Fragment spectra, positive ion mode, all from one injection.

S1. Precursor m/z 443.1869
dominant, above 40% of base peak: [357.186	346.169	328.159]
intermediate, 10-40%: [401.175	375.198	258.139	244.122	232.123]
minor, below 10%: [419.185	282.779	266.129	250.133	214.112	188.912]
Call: No annotation. Retention time: 14.0 min.

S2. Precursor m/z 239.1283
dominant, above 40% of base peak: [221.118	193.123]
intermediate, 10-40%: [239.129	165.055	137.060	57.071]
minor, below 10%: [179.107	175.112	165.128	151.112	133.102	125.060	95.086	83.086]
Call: C13H19O4+; most likely C13H18O4 as [M+H]+. No structure assigned. Confidence 0.98. Retention time: 14.0 min.
Annotated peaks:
239.129: precursor
221.118: C13H17O3+ (loss of H2O)
193.123: C12H17O2+ (loss of CH2O2)
165.055: C9H9O3+ (loss of C4H10O)
151.112: C10H15O+ (loss of C3H4O3)
137.060: C8H9O2+
83.086: C6H11+
57.071: C4H9+

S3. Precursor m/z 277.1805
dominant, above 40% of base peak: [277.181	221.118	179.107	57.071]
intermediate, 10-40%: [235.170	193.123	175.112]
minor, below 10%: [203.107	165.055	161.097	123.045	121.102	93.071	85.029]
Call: The ion is C17H25O3+. Confidence 1.00. Retention time: 14.1 min.
Annotated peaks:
277.181: precursor
235.170: C15H23O2+ (loss of C2H2O)
221.118: C13H17O3+ (loss of C4H8)
193.123: C12H17O2+ (loss of C5H8O)
179.107: C11H15O2+ (loss of C6H10O)
175.112: C12H15O+
161.097: C11H13O+
123.045: C7H7O2+
121.102: C9H13+
57.071: C4H9+

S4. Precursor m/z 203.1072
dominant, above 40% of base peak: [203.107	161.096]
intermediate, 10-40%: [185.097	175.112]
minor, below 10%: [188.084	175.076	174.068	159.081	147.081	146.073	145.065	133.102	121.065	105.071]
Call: The ion is C13H15O2+. Confidence 0.97. Retention time: 14.3 min.
Annotated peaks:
203.107: precursor
185.097: C13H13O+ (loss of H2O)
175.112: C12H15O+ (loss of CO)
175.076: C11H11O2+ (loss of C2H4)
161.096: C11H13O+ (loss of C2H2O)
145.065: C10H9O+ (loss of C3H6O)
133.102: C10H13+ (loss of C3H2O2)
121.065: C8H9O+ (loss of C5H6O)

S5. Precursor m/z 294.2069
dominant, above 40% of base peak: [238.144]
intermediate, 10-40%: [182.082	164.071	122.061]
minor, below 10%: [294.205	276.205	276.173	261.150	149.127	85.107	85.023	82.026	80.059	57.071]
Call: C17H28NO3+; most likely C17H27NO3 as [M+H]+. No structure assigned. Confidence 0.98. Retention time: 14.3 min.
Annotated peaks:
294.205: precursor
238.144: C13H20NO3+ (loss of C4H8)
182.082: C9H12NO3+
164.071: C9H10NO2+
122.061: C7H8NO+

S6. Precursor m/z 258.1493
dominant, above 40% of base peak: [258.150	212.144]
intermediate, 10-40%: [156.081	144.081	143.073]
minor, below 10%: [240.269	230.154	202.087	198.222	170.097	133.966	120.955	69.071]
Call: C16H20NO2+; most likely C16H19NO2 as [M+H]+. No structure assigned. Likely class: Carboxylic acids and derivatives. Confidence 0.98. Retention time: 14.3 min.
Annotated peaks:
258.150: precursor
212.144: C15H18N+ (loss of CH2O2)
202.087: C12H12NO2+ (loss of C4H8)
170.097: C12H12N+ (loss of C4H8O2)
156.081: C11H10N+
144.081: C10H10N+
143.073: C10H9N+•
69.071: C5H9+
Chance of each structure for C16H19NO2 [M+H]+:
4-methyl-2-(naphthalen-2-ylamino)pentanoic acid, CC(C)CC(Nc1ccc2ccccc2c1)C(=O)O (16%)
none of these (84%)

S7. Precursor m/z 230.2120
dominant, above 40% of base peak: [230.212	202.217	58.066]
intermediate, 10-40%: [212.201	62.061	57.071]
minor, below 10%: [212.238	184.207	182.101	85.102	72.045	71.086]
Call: C13H28NO2+; most likely C13H27NO2 as [M+H]+. No structure assigned. Confidence 0.92. Retention time: 14.4 min.
Annotated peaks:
230.212: precursor
212.201: C13H26NO+ (loss of H2O)
202.217: C12H28NO+ (loss of CO)
184.207: C12H26N+ (loss of CH2O2)
72.045: C3H6NO+
71.086: C5H11+
62.061: C2H8NO+
58.066: C3H8N+
57.071: C4H9+

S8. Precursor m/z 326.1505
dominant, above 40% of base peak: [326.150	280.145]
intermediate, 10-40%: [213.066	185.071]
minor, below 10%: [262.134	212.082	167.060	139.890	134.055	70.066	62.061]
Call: C18H20N3O3+; most likely C18H19N3O3 as [M+H]+. No structure assigned. Confidence 1.00. Retention time: 14.4 min.
Annotated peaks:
326.150: precursor
280.145: C17H18N3O+ (loss of CH2O2)
213.066: C12H9N2O2+
185.071: C11H9N2O+
Chance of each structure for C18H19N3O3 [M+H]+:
CCC(C)C(NC(=O)c1cc2c(cn1)[nH]c1ccccc12)C(=O)O (5%)
CC(C)CC(NC(=O)c1nccc2c1[nH]c1ccccc12)C(=O)O (in silico) (4%)
CC(C)CC(NC(=O)c1cc2c(cn1)[nH]c1ccccc12)C(=O)O (3%)
none of these (88%)

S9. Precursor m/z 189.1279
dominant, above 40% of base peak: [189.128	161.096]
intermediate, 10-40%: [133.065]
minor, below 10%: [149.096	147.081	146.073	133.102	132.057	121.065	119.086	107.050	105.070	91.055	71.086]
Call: The ion is C13H17O+. Confidence 1.00. Retention time: 14.4 min.
Annotated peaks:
189.128: precursor
161.096: C11H13O+ (loss of C2H4)
147.081: C10H11O+ (loss of C3H6)
133.102: C10H13+ (loss of C3H4O)
133.065: C9H9O+ (loss of C4H8)
107.050: C7H7O+ (loss of C6H10)
105.070: C8H9+ (loss of C5H8O)

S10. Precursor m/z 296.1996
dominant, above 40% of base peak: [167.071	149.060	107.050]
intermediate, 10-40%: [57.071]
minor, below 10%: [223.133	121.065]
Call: No annotation. Retention time: 14.5 min.

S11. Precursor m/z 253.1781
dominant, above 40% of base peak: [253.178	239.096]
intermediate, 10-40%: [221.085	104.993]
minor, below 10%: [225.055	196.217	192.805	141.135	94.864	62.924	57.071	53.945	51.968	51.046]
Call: No confident match or formula. Retention time: 14.5 min.

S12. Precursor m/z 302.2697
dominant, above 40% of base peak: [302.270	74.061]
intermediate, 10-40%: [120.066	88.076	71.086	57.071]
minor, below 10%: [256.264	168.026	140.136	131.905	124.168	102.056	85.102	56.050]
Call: C17H36NO3+; most likely C17H35NO3 as [M+H]+. No structure assigned. Likely class: Carboxylic acids and derivatives. Confidence 0.99. Retention time: 14.6 min.
Annotated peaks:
302.270: precursor
256.264: C16H34NO+ (loss of CH2O2)
120.066: C4H10NO3+
102.056: C4H8NO2+
88.076: C4H10NO+
85.102: C6H13+
74.061: C3H8NO+
71.086: C5H11+
57.071: C4H9+
56.050: C3H6N+

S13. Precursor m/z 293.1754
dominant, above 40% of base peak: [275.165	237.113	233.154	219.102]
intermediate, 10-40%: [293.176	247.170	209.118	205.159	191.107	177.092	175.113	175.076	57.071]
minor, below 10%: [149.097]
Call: The ion is C17H25O4+. Confidence 0.97. Retention time: 14.6 min.
Annotated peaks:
293.176: precursor
275.165: C17H23O3+ (loss of H2O)
247.170: C16H23O2+ (loss of CH2O2)
237.113: C13H17O4+ (loss of C4H8)
233.154: C15H21O2+ (loss of C2H4O2)
219.102: C13H15O3+ (loss of C4H10O)
209.118: C12H17O3+ (loss of C5H8O)
205.159: C14H21O+ (loss of C3H4O3)
191.107: C12H15O2+
177.092: C11H13O2+
175.113: C12H15O+
175.076: C11H11O2+
149.097: C10H13O+
57.071: C4H9+

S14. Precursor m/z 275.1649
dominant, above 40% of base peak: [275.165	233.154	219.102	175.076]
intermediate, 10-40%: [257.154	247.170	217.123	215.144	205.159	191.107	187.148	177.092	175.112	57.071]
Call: The ion is C17H23O3+. Confidence 0.99. Retention time: 14.6 min.
Annotated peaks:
275.165: precursor
257.154: C17H21O2+ (loss of H2O)
247.170: C16H23O2+ (loss of CO)
233.154: C15H21O2+ (loss of C2H2O)
219.102: C13H15O3+ (loss of C4H8)
217.123: C14H17O2+ (loss of C3H6O)
215.144: C15H19O+ (loss of C2H4O2)
205.159: C14H21O+ (loss of C3H2O2)
191.107: C12H15O2+ (loss of C5H8O)
187.148: C14H19+ (loss of C3H4O3)
177.092: C11H13O2+ (loss of C6H10O)
175.112: C12H15O+
175.076: C11H11O2+
57.071: C4H9+

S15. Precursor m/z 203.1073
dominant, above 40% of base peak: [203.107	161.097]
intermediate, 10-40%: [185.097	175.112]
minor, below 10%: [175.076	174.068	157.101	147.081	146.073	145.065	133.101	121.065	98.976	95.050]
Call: The ion is C13H15O2+. Confidence 1.00. Retention time: 14.6 min.
Annotated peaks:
203.107: precursor
185.097: C13H13O+ (loss of H2O)
175.112: C12H15O+ (loss of CO)
175.076: C11H11O2+ (loss of C2H4)
161.097: C11H13O+ (loss of C2H2O)
147.081: C10H11O+ (loss of C3H4O)
133.101: C10H13+ (loss of C3H2O2)

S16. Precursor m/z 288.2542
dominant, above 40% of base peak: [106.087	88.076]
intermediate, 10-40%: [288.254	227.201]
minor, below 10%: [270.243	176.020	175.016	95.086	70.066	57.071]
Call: Lauryl diethanolamide, C16H33NO3, [M+H]+, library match (level 2). SMILES CCCCCCCCCCCC(=O)N(CCO)CCO Chain isomers are possible. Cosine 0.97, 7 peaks. Retention time: 14.8 min.
Annotated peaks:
288.254: precursor
270.243: C16H32NO2+ (loss of H2O)
227.201: C14H27O2+ (loss of C2H7NO)
106.087: C4H12NO2+
95.086: C7H11+
88.076: C4H10NO+
70.066: C4H8N+
57.071: C4H9+

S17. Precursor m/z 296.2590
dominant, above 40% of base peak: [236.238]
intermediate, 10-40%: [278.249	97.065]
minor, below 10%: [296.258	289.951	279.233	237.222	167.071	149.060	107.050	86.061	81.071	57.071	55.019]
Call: The ion is C18H34NO2+. Confidence 1.00. Retention time: 14.8 min.
Annotated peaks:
296.258: precursor
278.249: C18H32NO+ (loss of H2O)
237.222: C16H29O+ (loss of C2H5NO)
236.238: C16H30N+ (loss of C2H4O2)
107.050: C7H7O+
97.065: C6H9O+
86.061: C4H8NO+

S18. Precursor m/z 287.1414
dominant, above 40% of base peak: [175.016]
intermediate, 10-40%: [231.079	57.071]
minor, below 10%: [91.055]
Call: C14H24O4P+; most likely C14H23O4P as [M+H]+. No structure assigned. Confidence 0.99. Retention time: 14.8 min.
Annotated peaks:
231.079: C10H16O4P+ (loss of C4H8)
175.016: C6H8O4P+
57.071: C4H9+
Chance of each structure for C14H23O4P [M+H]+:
(2,4-ditert-butylphenyl) dihydrogen phosphate, CC(C)(C)c1ccc(OP(=O)(O)O)c(C(C)(C)C)c1 (30%)
(3,5-ditert-butylphenyl) dihydrogen phosphate, CC(C)(C)c1cc(OP(=O)(O)O)cc(C(C)(C)C)c1 (20%)
none of these (50%)

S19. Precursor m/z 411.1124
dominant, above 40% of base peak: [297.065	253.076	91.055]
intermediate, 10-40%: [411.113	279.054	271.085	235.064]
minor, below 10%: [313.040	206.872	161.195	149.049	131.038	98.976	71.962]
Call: No annotation. Retention time: 14.9 min.

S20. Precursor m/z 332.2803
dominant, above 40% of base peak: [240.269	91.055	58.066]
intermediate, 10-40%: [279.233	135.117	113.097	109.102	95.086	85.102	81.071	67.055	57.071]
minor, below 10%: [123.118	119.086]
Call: The ion is C18H38NO4+. Confidence 0.97. Retention time: 14.9 min.
Annotated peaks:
279.233: C18H31O2+ (loss of 2 H2O + NH3)
240.269: C16H34N+ (loss of C2H4O4)
135.117: C10H15+
123.118: C9H15+
119.086: C9H11+
113.097: C7H13O+
109.102: C8H13+
95.086: C7H11+
91.055: C7H7+
85.102: C6H13+
81.071: C6H9+
67.055: C5H7+
57.071: C4H9+

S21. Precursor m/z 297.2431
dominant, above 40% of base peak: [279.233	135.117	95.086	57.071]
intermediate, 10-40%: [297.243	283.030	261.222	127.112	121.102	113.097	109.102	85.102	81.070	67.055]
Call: The ion is C18H33O3+. Confidence 1.00. Retention time: 15.0 min.
Annotated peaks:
297.243: precursor
279.233: C18H31O2+ (loss of H2O)
261.222: C18H29O+ (loss of 2 H2O)
135.117: C10H15+
127.112: C8H15O+
121.102: C9H13+
113.097: C7H13O+
109.102: C8H13+
95.086: C7H11+
85.102: C6H13+
81.070: C6H9+
67.055: C5H7+
57.071: C4H9+

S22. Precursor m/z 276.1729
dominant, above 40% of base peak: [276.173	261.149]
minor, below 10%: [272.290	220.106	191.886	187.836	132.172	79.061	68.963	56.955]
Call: Unknown. Retention time: 15.1 min.

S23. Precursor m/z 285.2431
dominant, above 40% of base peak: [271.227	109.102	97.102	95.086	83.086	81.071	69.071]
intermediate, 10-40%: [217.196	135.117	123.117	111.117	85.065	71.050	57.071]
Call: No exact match. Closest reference: Methyl 12-hydroxyoctadecanoate, CCCCCCC(O)CCCCCCCCCCC(=O)OC ([M+H]+ 315.2894), shifted by -30.0470 (-C2H6). Ion C17H33O3+, neutral C17H32O3. The formula is firmer than the structure. Retention time: 15.1 min.
Annotated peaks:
217.196: C16H25+ (loss of CH8O3)
135.117: C10H15+
123.117: C9H15+
111.117: C8H15+
109.102: C8H13+
97.102: C7H13+
95.086: C7H11+
85.065: C5H9O+
83.086: C6H11+
81.071: C6H9+
71.050: C4H7O+
69.071: C5H9+
57.071: C4H9+

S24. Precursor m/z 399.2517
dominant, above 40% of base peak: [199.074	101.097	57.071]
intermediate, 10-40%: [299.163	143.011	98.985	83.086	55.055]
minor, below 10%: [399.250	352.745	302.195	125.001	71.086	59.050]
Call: Best structure, with high confidence: Tri(butoxyethyl)phosphate, CCCCOCCOP(=O)(OCCOCCCC)OCCOCCCC (C18H39O7P, [M+H]+). Confidence 0.97. Retention time: 15.1 min.
Annotated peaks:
399.250: precursor
299.163: C12H28O6P+ (*OP(=O)(OCCOCCCC)OCCOCCCC)
199.074: C6H16O5P+
143.011: C2H8O5P+
125.001: C2H6O4P+
101.097: C6H13O+ (*CCOCCCC)
98.985: H4O4P+
83.086: C6H11+
57.071: C4H9+ (*CCCC)
55.055: C4H7+
Chance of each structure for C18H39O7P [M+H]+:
Tri(butoxyethyl)phosphate, CCCCOCCOP(=O)(OCCOCCCC)OCCOCCCC (97%)
none of these (3%)

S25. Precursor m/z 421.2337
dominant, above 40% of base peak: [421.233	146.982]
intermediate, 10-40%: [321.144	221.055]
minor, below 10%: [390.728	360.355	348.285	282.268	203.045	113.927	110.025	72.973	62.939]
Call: C18H39NaO7P+; most likely C18H39O7P as [M+Na]+. No structure assigned. Likely class: Organic phosphoric acids and derivatives. Confidence 0.99. Retention time: 15.1 min.
Annotated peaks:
421.233: precursor
321.144: C12H27NaO6P+
221.055: C6H15NaO5P+
203.045: C6H13NaO4P+
146.982: C2H5NaO4P+
Chance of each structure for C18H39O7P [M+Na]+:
Tri(butoxyethyl)phosphate, CCCCOCCOP(=O)(OCCOCCCC)OCCOCCCC (17%)
none of these (83%)

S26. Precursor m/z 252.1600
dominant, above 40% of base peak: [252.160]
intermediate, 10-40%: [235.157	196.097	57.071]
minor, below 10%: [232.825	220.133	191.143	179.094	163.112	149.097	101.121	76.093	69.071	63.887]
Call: [M+H]+ of 2,6-Di-tert-butyl-4-nitrophenol (C14H21NO3); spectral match. CC(C)(C)c1cc([N+](=O)[O-])cc(C(C)(C)C)c1O. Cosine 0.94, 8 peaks. Retention time: 15.3 min.
Annotated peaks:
252.160: precursor
235.157: C14H21NO2+•
220.133: C13H18NO2+ (loss of CH4O)
196.097: C10H14NO3+ (*c1cc([N+](=O)[O-])cc(C(C)(C)C)c1O)
191.143: C13H19O+ (loss of CH3NO2)
163.112: C11H15O+ (loss of C3H7NO2)
149.097: C10H13O+
57.071: C4H9+ (*C(C)(C)C)

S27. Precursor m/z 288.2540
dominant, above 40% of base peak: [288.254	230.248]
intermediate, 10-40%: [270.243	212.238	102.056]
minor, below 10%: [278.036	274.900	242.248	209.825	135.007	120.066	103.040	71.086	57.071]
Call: C16H34NO3+; most likely C16H33NO3 as [M+H]+. No structure assigned. Confidence 0.96. Retention time: 15.4 min.
Annotated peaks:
288.254: precursor
270.243: C16H32NO2+ (loss of H2O)
242.248: C15H32NO+ (loss of CH2O2)
230.248: C14H32NO+ (loss of C2H2O2)
212.238: C14H30N+ (loss of C2H4O3)
120.066: C4H10NO3+
103.040: C4H7O3+
102.056: C4H8NO2+
71.086: C5H11+
57.071: C4H9+

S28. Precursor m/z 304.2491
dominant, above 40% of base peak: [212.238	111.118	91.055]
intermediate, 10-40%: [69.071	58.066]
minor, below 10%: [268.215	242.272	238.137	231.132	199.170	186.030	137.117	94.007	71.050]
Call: The ion is C16H34NO4+. Confidence 0.99. Retention time: 15.4 min.
Annotated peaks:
212.238: C14H30N+ (loss of C2H4O4)
199.170: C12H23O2+
111.118: C8H15+
91.055: C7H7+
69.071: C5H9+

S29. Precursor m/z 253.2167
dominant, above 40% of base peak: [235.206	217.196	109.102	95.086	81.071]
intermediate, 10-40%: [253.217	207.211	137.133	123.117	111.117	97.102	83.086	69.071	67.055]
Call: The ion is C16H29O2+. Confidence 1.00. Retention time: 15.5 min.
Annotated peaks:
253.217: precursor
235.206: C16H27O+ (loss of H2O)
217.196: C16H25+ (loss of 2 H2O)
207.211: C15H27+ (loss of CH2O2)
137.133: C10H17+
123.117: C9H15+
111.117: C8H15+
109.102: C8H13+
97.102: C7H13+
95.086: C7H11+
83.086: C6H11+
81.071: C6H9+
69.071: C5H9+
67.055: C5H7+

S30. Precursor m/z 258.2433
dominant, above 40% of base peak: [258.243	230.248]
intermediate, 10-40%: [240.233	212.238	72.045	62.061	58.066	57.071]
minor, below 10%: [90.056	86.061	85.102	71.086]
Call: C15H32NO2+; most likely C15H31NO2 as [M+H]+. No structure assigned. Confidence 0.93. Retention time: 15.5 min.
Annotated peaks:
258.243: precursor
240.233: C15H30NO+ (loss of H2O)
230.248: C14H32NO+ (loss of CO)
212.238: C14H30N+ (loss of CH2O2)
72.045: C3H6NO+
71.086: C5H11+
62.061: C2H8NO+
58.066: C3H8N+
57.071: C4H9+
Chance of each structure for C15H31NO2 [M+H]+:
CCCCCCCCCCCCN(C=O)CCO (in silico) (20%)
none of these (80%)

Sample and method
Sample origin: Bacillus simplex
Acquired on: Q Exactive
Preparation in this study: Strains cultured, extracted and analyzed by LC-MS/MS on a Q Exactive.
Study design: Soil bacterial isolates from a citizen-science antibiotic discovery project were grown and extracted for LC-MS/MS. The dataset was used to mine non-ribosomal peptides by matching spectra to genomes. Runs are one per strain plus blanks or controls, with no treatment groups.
Sample metadata: strain: TAGEM15-70-B13
Data set: Tiny Earth JGI strains Batch 1
